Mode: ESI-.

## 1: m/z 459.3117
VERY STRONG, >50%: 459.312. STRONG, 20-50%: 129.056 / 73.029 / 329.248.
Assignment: Ion formula C28H43O5-; adduct and structure open.
Annotated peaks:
- 73.029 = C3H5O2-
- 129.056 = C6H9O3-
- 329.248 = C22H33O2-
- 459.312 = C28H43O5- (precursor)

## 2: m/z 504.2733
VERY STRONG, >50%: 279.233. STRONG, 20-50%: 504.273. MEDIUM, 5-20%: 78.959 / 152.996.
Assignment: Likely formula C24H44NO8P ([M-H]-, ion C24H43NO8P-).
Chance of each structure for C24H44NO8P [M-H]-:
- CCCCCC=CCC=CCCCCCCCC(=O)OCC(O)COP(=O)(O)OCCNC=O (in silico) (0.18)
- CCCCC=CCC=CCCCCCCCC(=O)NCCOP(=O)(O)OCC(O)COC(C)=O (0.06)
- not listed (0.76)
Annotated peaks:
- 78.959 = O3P-
- 152.996 = C3H6O5P-
- 279.233 = C18H31O2-
- 504.273 = C24H43NO8P- (precursor)

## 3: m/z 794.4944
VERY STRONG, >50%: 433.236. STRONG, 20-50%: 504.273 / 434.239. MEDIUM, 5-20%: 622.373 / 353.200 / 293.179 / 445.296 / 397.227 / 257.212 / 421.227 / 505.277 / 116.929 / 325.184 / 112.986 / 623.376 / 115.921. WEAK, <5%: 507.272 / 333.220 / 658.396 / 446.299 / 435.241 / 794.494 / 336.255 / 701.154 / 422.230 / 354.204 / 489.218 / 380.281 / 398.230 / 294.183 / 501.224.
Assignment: Unassigned.

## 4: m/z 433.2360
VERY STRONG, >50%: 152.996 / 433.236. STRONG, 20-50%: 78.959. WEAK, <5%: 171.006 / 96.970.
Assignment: Likely formula C21H39O7P ([M-H]-, ion C21H38O7P-).
Annotated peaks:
- 78.959 = O3P-
- 152.996 = C3H6O5P-
- 433.236 = C21H38O7P- (precursor)

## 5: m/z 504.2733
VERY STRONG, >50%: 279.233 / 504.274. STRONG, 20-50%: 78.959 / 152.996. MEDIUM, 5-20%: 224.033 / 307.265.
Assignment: Likely formula C24H44NO8P ([M-H]-, ion C24H43NO8P-). Class: Glycerophospholipids.
Chance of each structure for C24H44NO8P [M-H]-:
- CCCCCC=CCC=CCCCCCCCC(=O)OCC(O)COP(=O)(O)OCCNC=O (in silico) (0.18)
- CCCCC=CCC=CCCCCCCCC(=O)NCCOP(=O)(O)OCC(O)COC(C)=O (0.06)
- not listed (0.76)
Annotated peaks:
- 78.959 = O3P-
- 152.996 = C3H6O5P-
- 224.033 = C6H11NO6P-
- 279.233 = C18H31O2-
- 307.265 = C20H35O2-
- 504.274 = C24H43NO8P- (precursor)

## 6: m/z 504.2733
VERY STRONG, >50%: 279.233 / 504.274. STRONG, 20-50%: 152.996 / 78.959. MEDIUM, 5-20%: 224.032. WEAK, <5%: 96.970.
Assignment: Likely formula C24H44NO8P ([M-H]-, ion C24H43NO8P-).
Chance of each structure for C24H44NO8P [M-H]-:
- CCCCCC=CCC=CCCCCCCCC(=O)OCC(O)COP(=O)(O)OCCNC=O (in silico) (0.18)
- CCCCC=CCC=CCCCCCCCC(=O)NCCOP(=O)(O)OCC(O)COC(C)=O (0.06)
- not listed (0.76)
Annotated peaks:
- 78.959 = O3P-
- 152.996 = C3H6O5P-
- 224.032 = C6H11NO6P-
- 279.233 = C18H31O2-
- 504.274 = C24H43NO8P- (precursor)

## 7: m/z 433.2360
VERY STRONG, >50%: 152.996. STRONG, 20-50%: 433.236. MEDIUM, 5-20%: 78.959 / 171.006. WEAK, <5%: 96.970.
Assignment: Likely formula C21H39O7P ([M-H]-, ion C21H38O7P-).
Annotated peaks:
- 78.959 = O3P-
- 152.996 = C3H6O5P-
- 171.006 = C3H8O6P-
- 433.236 = C21H38O7P- (precursor)

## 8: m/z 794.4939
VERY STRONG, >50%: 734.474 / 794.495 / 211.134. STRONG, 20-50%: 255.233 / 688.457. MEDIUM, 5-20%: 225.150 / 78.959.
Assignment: Unknown.

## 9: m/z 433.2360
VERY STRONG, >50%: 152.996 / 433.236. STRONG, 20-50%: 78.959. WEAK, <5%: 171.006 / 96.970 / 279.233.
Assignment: Likely formula C21H39O7P ([M-H]-, ion C21H38O7P-).
Annotated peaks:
- 78.959 = O3P-
- 152.996 = C3H6O5P-
- 433.236 = C21H38O7P- (precursor)

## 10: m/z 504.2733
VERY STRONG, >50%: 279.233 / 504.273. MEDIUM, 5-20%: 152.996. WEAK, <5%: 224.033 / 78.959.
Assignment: Likely formula C24H44NO8P ([M-H]-, ion C24H43NO8P-).
Chance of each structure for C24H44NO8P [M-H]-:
- CCCCCC=CCC=CCCCCCCCC(=O)OCC(O)COP(=O)(O)OCCNC=O (in silico) (0.18)
- CCCCC=CCC=CCCCCCCCC(=O)NCCOP(=O)(O)OCC(O)COC(C)=O (0.06)
- not listed (0.76)
Annotated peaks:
- 152.996 = C3H6O5P-
- 279.233 = C18H31O2-
- 504.273 = C24H43NO8P- (precursor)

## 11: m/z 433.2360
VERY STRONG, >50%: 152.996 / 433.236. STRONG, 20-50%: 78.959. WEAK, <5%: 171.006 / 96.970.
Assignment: Likely formula C21H39O7P ([M-H]-, ion C21H38O7P-).
Annotated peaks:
- 78.959 = O3P-
- 152.996 = C3H6O5P-
- 433.236 = C21H38O7P- (precursor)

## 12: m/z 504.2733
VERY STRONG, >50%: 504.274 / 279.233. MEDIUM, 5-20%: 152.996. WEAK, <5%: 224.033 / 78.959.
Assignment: Likely formula C24H44NO8P ([M-H]-, ion C24H43NO8P-).
Chance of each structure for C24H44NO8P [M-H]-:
- CCCCCC=CCC=CCCCCCCCC(=O)OCC(O)COP(=O)(O)OCCNC=O (in silico) (0.18)
- CCCCC=CCC=CCCCCCCCC(=O)NCCOP(=O)(O)OCC(O)COC(C)=O (0.06)
- not listed (0.76)
Annotated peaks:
- 78.959 = O3P-
- 152.996 = C3H6O5P-
- 224.033 = C6H11NO6P-
- 279.233 = C18H31O2-
- 504.274 = C24H43NO8P- (precursor)

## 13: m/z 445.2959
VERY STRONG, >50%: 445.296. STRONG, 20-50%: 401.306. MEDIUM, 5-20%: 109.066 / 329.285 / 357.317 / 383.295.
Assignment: Likely formula C27H42O5 ([M-H]-, ion C27H41O5-).
Chance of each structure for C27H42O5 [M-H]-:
- CC(C)CCCC(C)C1CCC2C(C(=O)O)C(C3(C)CCC(=O)C=C3C(=O)O)CCC12C (0.31)
- not listed (0.69)
Annotated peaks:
- 109.066 = C7H9O-
- 329.285 = C23H37O-
- 357.317 = C25H41O- (loss of C2O4)
- 383.295 = C26H39O2- (loss of CH2O3)
- 401.306 = C26H41O3- (loss of CO2)
- 445.296 = C27H41O5- (precursor)

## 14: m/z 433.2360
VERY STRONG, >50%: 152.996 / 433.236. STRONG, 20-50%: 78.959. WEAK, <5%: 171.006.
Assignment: Likely formula C21H39O7P ([M-H]-, ion C21H38O7P-). Class: Glycerophospholipids.
Annotated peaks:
- 78.959 = O3P-
- 152.996 = C3H6O5P-
- 433.236 = C21H38O7P- (precursor)

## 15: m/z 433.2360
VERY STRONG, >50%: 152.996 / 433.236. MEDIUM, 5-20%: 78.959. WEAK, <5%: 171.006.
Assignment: Likely formula C21H39O7P ([M-H]-, ion C21H38O7P-). Class: Glycerophospholipids.
Annotated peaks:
- 78.959 = O3P-
- 152.996 = C3H6O5P-
- 171.006 = C3H8O6P-
- 433.236 = C21H38O7P- (precursor)

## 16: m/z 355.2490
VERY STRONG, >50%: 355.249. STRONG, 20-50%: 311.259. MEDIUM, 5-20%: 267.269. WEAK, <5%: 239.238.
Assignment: Likely formula C20H36O5 ([M-H]-, ion C20H35O5-).
Annotated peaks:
- 239.238 = C16H31O-
- 267.269 = C18H35O- (loss of C2O4)
- 311.259 = C19H35O3- (loss of CO2)
- 355.249 = C20H35O5- (precursor)

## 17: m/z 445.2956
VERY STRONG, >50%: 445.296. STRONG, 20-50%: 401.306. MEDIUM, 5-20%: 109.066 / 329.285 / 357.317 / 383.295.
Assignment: Likely formula C27H42O5 ([M-H]-, ion C27H41O5-).
Chance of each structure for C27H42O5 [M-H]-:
- CC(C)CCCC(C)C1CCC2C(C(=O)O)C(C3(C)CCC(=O)C=C3C(=O)O)CCC12C (0.31)
- not listed (0.69)
Annotated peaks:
- 109.066 = C7H9O-
- 329.285 = C23H37O-
- 357.317 = C25H41O- (loss of C2O4)
- 383.295 = C26H39O2- (loss of CH2O3)
- 401.306 = C26H41O3- (loss of CO2)
- 445.296 = C27H41O5- (precursor)

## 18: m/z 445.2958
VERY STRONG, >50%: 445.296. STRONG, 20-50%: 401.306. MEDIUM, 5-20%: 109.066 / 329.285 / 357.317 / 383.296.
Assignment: Likely formula C27H42O5 ([M-H]-, ion C27H41O5-).
Chance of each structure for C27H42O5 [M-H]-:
- CC(C)CCCC(C)C1CCC2C(C(=O)O)C(C3(C)CCC(=O)C=C3C(=O)O)CCC12C (0.31)
- not listed (0.69)
Annotated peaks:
- 109.066 = C7H9O-
- 329.285 = C23H37O-
- 357.317 = C25H41O- (loss of C2O4)
- 383.296 = C26H39O2- (loss of CH2O3)
- 401.306 = C26H41O3- (loss of CO2)
- 445.296 = C27H41O5- (precursor)
